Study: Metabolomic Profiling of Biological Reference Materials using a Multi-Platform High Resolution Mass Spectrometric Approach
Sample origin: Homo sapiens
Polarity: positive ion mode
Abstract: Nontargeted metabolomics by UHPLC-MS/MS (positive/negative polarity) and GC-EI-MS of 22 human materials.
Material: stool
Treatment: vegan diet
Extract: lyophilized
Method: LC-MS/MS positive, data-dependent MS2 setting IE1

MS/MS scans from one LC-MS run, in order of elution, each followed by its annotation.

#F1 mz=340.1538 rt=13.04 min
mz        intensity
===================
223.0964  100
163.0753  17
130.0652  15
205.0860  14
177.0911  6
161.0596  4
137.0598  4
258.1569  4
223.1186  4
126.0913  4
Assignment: Level 4: C20H22NO4+.
Assigned peaks: 130.0652 C9H8N+ | 137.0598 C8H9O2+ | 161.0596 C10H9O2+ | 163.0753 C10H11O2+ | 177.0911 C11H13O2+ | 205.0860 C12H13O3+ | 223.0964 C12H15O4+

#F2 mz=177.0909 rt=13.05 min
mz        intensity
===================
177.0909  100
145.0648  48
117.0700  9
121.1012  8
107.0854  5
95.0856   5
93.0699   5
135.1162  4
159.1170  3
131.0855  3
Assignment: Composition C11H13O2+; not identified further.
Assigned peaks: 93.0699 C7H9+ | 95.0856 C7H11+ | 107.0854 C8H11+ | 117.0700 C9H9+ | 121.1012 C9H13+ | 131.0855 C10H11+ | 145.0648 C10H9O+ | 177.0909 precursor

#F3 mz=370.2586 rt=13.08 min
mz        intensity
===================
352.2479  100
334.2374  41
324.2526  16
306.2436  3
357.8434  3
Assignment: Ion C20H36NO5+, likely [M+H]+ of C20H35NO5; structure open.
Assigned peaks: 324.2526 C19H34NO3+ | 334.2374 C20H32NO3+ | 352.2479 C20H34NO4+

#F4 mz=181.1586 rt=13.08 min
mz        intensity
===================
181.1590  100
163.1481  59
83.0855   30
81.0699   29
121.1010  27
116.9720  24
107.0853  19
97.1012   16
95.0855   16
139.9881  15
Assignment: Composition C12H21O+; not identified further.
Assigned peaks: 81.0699 C6H9+ | 83.0855 C6H11+ | 95.0855 C7H11+ | 97.1012 C7H13+ | 107.0853 C8H11+ | 121.1010 C9H13+ | 163.1481 C12H19+ | 181.1590 precursor

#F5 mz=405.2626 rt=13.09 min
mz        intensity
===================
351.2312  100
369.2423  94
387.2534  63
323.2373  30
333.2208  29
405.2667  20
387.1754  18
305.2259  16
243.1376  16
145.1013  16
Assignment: Composition C24H37O5+; not identified further. Class: Steroids and steroid derivatives.
Assigned peaks: 145.1013 C11H13+ | 243.1376 C16H19O2+ | 305.2259 C23H29+ | 323.2373 C23H31O+ | 333.2208 C24H29O+ | 351.2312 C24H31O2+ | 369.2423 C24H33O3+ | 387.2534 C24H35O4+ | 405.2667 precursor

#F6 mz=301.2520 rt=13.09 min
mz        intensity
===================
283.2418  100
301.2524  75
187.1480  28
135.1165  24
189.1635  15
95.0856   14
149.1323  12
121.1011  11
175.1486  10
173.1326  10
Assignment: Composition C21H33O+; not identified further. Class: Steroids and steroid derivatives.
Assigned peaks: 95.0856 C7H11+ | 121.1011 C9H13+ | 135.1165 C10H15+ | 149.1323 C11H17+ | 173.1326 C13H17+ | 175.1486 C13H19+ | 187.1480 C14H19+ | 189.1635 C14H21+ | 283.2418 C21H31+ | 301.2524 precursor

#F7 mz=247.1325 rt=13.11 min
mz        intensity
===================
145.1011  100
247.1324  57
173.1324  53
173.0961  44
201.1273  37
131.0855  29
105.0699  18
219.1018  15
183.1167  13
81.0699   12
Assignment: Composition C15H19O3+; not identified further.
Assigned peaks: 81.0699 C6H9+ | 105.0699 C8H9+ | 131.0855 C10H11+ | 145.1011 C11H13+ | 173.0961 C12H13O+ | 173.1324 C13H17+ | 183.1167 C14H15+ | 201.1273 C14H17O+ | 219.1018 C13H15O3+ | 247.1324 precursor

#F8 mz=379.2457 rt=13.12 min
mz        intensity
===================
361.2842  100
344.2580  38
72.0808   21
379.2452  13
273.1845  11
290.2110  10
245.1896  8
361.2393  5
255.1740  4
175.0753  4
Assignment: Not annotated.
